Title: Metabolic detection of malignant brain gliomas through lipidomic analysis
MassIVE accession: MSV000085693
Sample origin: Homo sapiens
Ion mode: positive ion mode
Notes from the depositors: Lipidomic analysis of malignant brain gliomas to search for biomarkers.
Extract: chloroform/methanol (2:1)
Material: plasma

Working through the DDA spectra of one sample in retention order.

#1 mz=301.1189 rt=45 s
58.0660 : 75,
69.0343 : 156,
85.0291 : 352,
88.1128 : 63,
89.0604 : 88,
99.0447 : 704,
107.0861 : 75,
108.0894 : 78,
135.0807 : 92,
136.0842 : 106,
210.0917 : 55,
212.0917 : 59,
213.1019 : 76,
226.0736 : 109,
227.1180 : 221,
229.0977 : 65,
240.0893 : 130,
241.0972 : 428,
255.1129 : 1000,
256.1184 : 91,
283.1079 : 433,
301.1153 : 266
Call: Composition C16H17N2O4+; not identified further. Confidence 0.98.
Peak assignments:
  283.1079 = C16H15N2O3+ (H2O lost)
  255.1129 = C15H15N2O2+ (CH2O2 lost)
  241.0972 = C14H13N2O2+ (C2H4O2 lost)
  240.0893 = C14H12N2O2+•
  229.0977 = C13H13N2O2+ (C3H4O2 lost)
  227.1180 = C14H15N2O+ (C2H2O3 lost)
  226.0736 = C13H10N2O2+•
  213.1019 = C13H13N2O+ (C3H4O3 lost)
  212.0917 = C10H14NO4+ (C6H3N lost)
  210.0917 = C14H12NO+ (C2H5NO3 lost)
  135.0807 = C9H11O+
  107.0861 = C8H11+
  99.0447 = C5H7O2+
  85.0291 = C4H5O2+
  69.0343 = C4H5O+
  58.0660 = C3H8N+

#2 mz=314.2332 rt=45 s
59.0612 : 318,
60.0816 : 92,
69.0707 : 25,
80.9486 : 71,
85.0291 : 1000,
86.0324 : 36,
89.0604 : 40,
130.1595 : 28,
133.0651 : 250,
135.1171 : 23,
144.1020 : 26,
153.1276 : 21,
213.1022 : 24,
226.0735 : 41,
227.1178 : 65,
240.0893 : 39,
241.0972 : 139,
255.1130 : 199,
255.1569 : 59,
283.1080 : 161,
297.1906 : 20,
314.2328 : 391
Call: Composition C17H32NO4+; not identified further. Class: Fatty Acyls. Confidence 1.00.
Peak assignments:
  314.2328 = precursor
  133.0651 = C9H9O+
  85.0291 = C4H5O2+
  60.0816 = C3H10N+

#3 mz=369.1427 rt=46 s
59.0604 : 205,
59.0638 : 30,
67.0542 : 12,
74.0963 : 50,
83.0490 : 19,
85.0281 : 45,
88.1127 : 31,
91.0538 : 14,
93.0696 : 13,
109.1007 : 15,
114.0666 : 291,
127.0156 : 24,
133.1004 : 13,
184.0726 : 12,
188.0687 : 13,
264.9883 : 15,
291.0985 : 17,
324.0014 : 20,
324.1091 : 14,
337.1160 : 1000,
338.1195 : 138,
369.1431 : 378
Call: Likely formula C18H22N2O5 ([M+Na]+, ion C18H22N2NaO5+). Another ion of the same compound would help confirm this. Confidence 0.91.
Peak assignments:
  369.1431 = precursor
  337.1160 = C17H18N2NaO4+ (CH4O lost)
  85.0281 = C4H5O2+
  74.0963 = C4H12N+
  59.0604 = C2H7N2+

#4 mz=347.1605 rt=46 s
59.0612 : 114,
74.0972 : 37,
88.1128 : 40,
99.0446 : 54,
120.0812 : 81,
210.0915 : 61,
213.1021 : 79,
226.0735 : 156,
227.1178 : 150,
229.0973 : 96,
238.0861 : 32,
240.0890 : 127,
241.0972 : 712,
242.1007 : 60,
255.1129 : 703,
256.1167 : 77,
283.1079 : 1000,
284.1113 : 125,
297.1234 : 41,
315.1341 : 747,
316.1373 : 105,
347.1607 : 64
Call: Likely formula C18H22N2O5 ([M+H]+, ion C18H23N2O5+). Confidence 0.97.
Peak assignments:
  347.1607 = precursor
  315.1341 = C17H19N2O4+ (CH4O lost)
  297.1234 = C17H17N2O3+ (CH6O2 lost)
  283.1079 = C16H15N2O3+ (C2H8O2 lost)
  255.1129 = C15H15N2O2+ (C3H8O3 lost)
  241.0972 = C14H13N2O2+
  240.0890 = C11H14NO5+
  229.0973 = C13H13N2O2+
  227.1178 = C14H15N2O+
  226.0735 = C10H12NO5+
  213.1021 = C13H13N2O+
  210.0915 = C14H12NO+
  120.0812 = C8H10N+
  99.0446 = C5H7O2+
  88.1128 = C5H14N+
  59.0612 = C2H7N2+

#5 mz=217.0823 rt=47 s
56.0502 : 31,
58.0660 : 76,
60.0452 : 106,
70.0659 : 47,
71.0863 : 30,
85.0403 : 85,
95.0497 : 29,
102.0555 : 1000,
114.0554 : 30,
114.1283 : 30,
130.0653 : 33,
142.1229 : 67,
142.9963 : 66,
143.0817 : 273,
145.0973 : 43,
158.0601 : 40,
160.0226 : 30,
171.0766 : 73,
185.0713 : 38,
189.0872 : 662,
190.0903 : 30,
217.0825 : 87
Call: Likely formula C8H12N2O5 ([M+H]+, ion C8H13N2O5+). Class: Carboxylic acids and derivatives. Confidence 0.81.
Peak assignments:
  217.0825 = precursor
  189.0872 = C7H13N2O4+ (CO lost)
  171.0766 = C7H11N2O3+ (CH2O2 lost)
  145.0973 = C6H13N2O2+ (C2O3 lost)
  143.0817 = C6H11N2O2+ (C2H2O3 lost)
  102.0555 = C4H8NO2+
  85.0403 = C3H5N2O+
  70.0659 = C4H8N+
  60.0452 = C2H6NO+
  58.0660 = C3H8N+
Possible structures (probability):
  2-[4-(carboxymethyl)-3-oxopiperazin-1-yl]acetic acid, O=C(O)CN1CCN(CC(=O)O)C(=O)C1 as [M+H]+: 0.09
  Ethylenediaminetriacetic acid, O=C(O)CNCCN(CC(=O)O)CC(=O)O as [M+H-H2O]+: 0.03
  none of these: 0.88

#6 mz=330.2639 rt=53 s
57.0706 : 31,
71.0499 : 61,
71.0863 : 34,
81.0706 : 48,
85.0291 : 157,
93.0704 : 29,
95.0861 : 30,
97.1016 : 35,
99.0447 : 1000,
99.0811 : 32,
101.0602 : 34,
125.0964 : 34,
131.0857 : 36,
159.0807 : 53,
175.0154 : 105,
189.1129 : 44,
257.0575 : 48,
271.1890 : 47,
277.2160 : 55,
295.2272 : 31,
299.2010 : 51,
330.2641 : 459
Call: Composition C18H36NO4+; not identified further. Class: Fatty Acyls. Confidence 1.00.
Peak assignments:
  330.2641 = precursor
  277.2160 = C18H29O2+ (2 H2O + NH3 lost)
  189.1129 = C9H17O4+
  159.0807 = C11H11O+
  99.0447 = C5H7O2+
  85.0291 = C4H5O2+
  81.0706 = C6H9+
  71.0499 = C4H7O+

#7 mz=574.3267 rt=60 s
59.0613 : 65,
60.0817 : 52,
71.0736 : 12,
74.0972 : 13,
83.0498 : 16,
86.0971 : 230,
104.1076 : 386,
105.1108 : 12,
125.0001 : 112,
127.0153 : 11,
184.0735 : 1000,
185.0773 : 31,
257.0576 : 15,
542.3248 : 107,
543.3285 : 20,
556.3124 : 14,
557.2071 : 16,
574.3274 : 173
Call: Composition C26H54ClNO8P+; not identified further. Class: Glycerophospholipids. Confidence 0.90.
Peak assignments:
  574.3274 = precursor
  104.1076 = C5H14NO+
  86.0971 = C5H12N+
  60.0817 = C3H10N+
Possible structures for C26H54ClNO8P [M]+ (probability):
  CCCCCCCCC(O)C(Cl)CCCCCCCC(=O)OC(CO)CO[P+]([O-])(O)OCC[N+](C)(C)C: 0.14
  none of these: 0.86

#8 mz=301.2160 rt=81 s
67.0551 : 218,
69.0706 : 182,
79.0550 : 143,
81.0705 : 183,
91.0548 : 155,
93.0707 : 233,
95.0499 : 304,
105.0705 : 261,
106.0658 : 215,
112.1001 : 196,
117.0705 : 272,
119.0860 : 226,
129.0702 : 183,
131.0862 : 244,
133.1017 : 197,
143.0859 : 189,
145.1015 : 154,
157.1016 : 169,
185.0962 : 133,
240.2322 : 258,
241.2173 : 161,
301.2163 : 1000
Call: Composition C20H29O2+; not identified further. Confidence 1.00.
Peak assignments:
  301.2163 = precursor
  185.0962 = C13H13O+
  157.1016 = C12H13+
  145.1015 = C11H13+
  143.0859 = C11H11+
  133.1017 = C10H13+
  131.0862 = C10H11+
  129.0702 = C10H9+
  119.0860 = C9H11+
  117.0705 = C9H9+
  105.0705 = C8H9+
  95.0499 = C6H7O+
  93.0707 = C7H9+
  91.0548 = C7H7+
  81.0705 = C6H9+
  79.0550 = C6H7+
  69.0706 = C5H9+
  67.0551 = C5H7+

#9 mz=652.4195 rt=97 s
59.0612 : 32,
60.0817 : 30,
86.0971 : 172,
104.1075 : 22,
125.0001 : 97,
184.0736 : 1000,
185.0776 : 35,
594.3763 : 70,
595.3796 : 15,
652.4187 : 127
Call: Composition C32H63NO10P+; not identified further. Class: Glycerophospholipids. Confidence 0.99.
Peak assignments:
  652.4187 = precursor
  594.3763 = C29H57NO9P+ (C3H6O lost)
  125.0001 = C2H6O4P+
  86.0971 = C5H12N+

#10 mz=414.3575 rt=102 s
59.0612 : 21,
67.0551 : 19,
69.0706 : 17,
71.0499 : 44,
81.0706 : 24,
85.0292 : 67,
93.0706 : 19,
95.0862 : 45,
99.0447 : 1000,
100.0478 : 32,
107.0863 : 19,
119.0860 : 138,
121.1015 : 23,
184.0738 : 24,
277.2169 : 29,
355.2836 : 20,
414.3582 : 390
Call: Composition C24H48NO4+; not identified further. Confidence 0.97.
Peak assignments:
  414.3582 = precursor
  119.0860 = C9H11+
  99.0447 = C5H7O2+
  95.0862 = C7H11+
  85.0292 = C4H5O2+
  71.0499 = C4H7O+

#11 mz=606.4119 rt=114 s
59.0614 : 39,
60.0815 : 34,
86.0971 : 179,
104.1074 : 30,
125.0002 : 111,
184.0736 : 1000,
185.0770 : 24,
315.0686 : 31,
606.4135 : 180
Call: Likely formula C31H60NO8P ([M+H]+, ion C31H61NO8P+). Class: Glycerophospholipids. Confidence 0.97.
Peak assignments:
  606.4135 = precursor
  125.0002 = C2H6O4P+
  86.0971 = C5H12N+

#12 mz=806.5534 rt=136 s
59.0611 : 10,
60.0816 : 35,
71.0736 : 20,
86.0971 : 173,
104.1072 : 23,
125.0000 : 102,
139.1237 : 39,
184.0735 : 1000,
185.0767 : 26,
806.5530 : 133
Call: Composition C42H81NO11P+; not identified further. Class: Glycerophospholipids. Confidence 0.96.
Peak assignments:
  806.5530 = precursor
  125.0000 = C2H6O4P+
  86.0971 = C5H12N+

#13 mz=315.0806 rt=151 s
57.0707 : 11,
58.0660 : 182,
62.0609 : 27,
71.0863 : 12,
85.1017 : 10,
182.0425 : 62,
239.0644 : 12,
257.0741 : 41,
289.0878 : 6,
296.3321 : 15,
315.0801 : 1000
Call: EDTA, O=C(O)CN(CCN(CC(=O)O)CC(=O)O)CC(=O)O; C10H16N2O8, [M+Na]+. No standard was run. Confidence 1.00.
Peak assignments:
  315.0801 = precursor
  257.0741 = C8H14N2NaO6+ (C2H2O2 lost)
  239.0644 = C8H12N2NaO5+ (C2H4O3 lost)
  182.0425 = C6H9NNaO4+
  85.1017 = C6H13+
  71.0863 = C5H11+
  62.0609 = C2H8NO+
  58.0660 = C3H8N+
  57.0707 = C4H9+
Possible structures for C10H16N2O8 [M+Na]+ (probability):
  EDTA, O=C(O)CN(CCN(CC(=O)O)CC(=O)O)CC(=O)O: 1.00
  none of these: 0.00

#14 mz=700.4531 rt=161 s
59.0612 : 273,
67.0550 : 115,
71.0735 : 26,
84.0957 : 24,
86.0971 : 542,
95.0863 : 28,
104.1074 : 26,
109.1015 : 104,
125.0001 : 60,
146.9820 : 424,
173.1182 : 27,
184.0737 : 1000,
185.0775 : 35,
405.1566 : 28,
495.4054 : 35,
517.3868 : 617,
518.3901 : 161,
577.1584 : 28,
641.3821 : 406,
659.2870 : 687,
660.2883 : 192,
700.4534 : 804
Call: Composition C35H68NNaO9P+; not identified further. Class: Glycerophospholipids. Confidence 0.98.
Peak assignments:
  700.4534 = precursor
  641.3821 = C32H59NaO9P+ (C3H9N lost)
  517.3868 = C30H54NaO5+
  146.9820 = C2H5NaO4P+
  109.1015 = C8H13+
  86.0971 = C5H12N+
  67.0550 = C5H7+

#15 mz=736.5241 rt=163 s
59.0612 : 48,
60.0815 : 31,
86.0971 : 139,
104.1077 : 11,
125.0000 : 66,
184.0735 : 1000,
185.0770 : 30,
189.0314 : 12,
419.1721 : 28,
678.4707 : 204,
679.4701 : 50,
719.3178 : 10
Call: ether phosphatidylcholine; PC O-34:6; C42H74NO7P; [M+H]+. Only the total of carbons and double bonds is known.
Peak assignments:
  679.4701 = C39H68O7P+ (C3H7N lost)
  125.0000 = C2H6O4P+
  86.0971 = C5H12N+

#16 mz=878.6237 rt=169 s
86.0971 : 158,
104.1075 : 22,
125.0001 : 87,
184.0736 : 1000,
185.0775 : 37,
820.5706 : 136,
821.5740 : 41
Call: [M+H]+ of PC 42:6;O, C50H88NO9P. Confidence 0.97.
Peak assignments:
  125.0001 = C2H6O4P+
  86.0971 = C5H12N+

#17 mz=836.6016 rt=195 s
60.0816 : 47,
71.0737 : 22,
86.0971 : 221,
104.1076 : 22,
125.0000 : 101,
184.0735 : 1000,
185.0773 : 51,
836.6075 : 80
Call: Not annotated.

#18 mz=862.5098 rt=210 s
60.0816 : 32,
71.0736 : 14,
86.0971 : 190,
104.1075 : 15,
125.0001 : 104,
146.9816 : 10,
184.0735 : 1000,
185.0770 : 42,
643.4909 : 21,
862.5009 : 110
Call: Not annotated.

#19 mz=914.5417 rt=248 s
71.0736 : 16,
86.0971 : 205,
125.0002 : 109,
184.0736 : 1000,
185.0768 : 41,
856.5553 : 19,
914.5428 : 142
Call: No annotation.

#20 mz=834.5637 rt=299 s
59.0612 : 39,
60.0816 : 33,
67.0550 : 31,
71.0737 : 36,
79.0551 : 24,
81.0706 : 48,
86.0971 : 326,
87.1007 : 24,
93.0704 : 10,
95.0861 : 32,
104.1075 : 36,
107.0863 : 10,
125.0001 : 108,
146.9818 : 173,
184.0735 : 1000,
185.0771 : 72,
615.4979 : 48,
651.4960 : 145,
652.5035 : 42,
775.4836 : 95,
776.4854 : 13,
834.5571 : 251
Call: Composition C45H82NNaO9P+; not identified further. Class: Glycerophospholipids. Another ion of the same compound would help confirm this. Confidence 0.92.
Peak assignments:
  834.5571 = precursor
  146.9818 = C2H5NaO4P+
  86.0971 = C5H12N+
  81.0706 = C6H9+

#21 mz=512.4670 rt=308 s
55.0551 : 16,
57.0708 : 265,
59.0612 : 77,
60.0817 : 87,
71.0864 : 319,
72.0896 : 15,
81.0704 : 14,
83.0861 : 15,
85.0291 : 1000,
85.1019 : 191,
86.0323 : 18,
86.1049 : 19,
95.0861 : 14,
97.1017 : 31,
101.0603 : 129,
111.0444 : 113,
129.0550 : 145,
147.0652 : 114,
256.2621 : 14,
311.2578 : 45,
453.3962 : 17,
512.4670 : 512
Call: Level 3: CAR 24:0 | C31H61NO4 | [M+H]+. Branching and the place of the chain on the backbone are not determined.
Peak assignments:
  512.4670 = precursor
  311.2578 = C19H35O3+
  147.0652 = C6H11O4+
  129.0550 = C6H9O3+
  111.0444 = C6H7O2+
  101.0603 = C5H9O2+
  85.1019 = C6H13+
  85.0291 = C4H5O2+
  71.0864 = C5H11+
  60.0817 = C3H10N+
  57.0708 = C4H9+

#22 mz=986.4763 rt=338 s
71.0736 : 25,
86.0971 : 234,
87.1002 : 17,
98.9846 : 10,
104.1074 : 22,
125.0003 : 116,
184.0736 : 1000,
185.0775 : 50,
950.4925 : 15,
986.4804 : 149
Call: Unassigned.

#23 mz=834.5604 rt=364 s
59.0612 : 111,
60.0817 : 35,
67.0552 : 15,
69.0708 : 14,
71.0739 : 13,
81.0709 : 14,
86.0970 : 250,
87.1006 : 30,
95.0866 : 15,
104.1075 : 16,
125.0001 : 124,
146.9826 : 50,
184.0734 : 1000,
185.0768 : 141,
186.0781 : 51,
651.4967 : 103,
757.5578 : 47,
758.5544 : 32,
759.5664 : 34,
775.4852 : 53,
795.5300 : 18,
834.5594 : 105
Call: Composition C45H82NNaO9P+; not identified further. Class: Glycerophospholipids. Another ion of the same compound would help confirm this. Confidence 0.96.
Peak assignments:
  834.5594 = precursor
  146.9826 = C2H5NaO4P+
  86.0970 = C5H12N+

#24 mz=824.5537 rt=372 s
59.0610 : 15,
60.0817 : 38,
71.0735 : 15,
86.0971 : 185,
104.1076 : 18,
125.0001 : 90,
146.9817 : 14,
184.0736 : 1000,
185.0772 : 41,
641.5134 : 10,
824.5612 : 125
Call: Unassigned.

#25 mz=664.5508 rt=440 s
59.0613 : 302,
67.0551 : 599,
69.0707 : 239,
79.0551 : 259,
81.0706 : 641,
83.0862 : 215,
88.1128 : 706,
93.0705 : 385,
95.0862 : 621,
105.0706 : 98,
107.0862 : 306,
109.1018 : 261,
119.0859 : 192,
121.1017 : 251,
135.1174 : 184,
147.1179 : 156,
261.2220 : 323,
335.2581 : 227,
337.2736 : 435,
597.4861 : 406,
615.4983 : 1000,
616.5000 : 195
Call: Composition C40H74NO6+; not identified further. Confidence 0.92.
Peak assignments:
  615.4983 = C39H67O5+ (CH7NO lost)
  337.2736 = C21H37O3+
  335.2581 = C21H35O3+
  261.2220 = C18H29O+
  147.1179 = C11H15+
  135.1174 = C10H15+
  121.1017 = C9H13+
  119.0859 = C9H11+
  109.1018 = C8H13+
  107.0862 = C8H11+
  105.0706 = C8H9+
  95.0862 = C7H11+
  93.0705 = C7H9+
  83.0862 = C6H11+
  81.0706 = C6H9+
  79.0551 = C6H7+
  69.0707 = C5H9+
  67.0551 = C5H7+
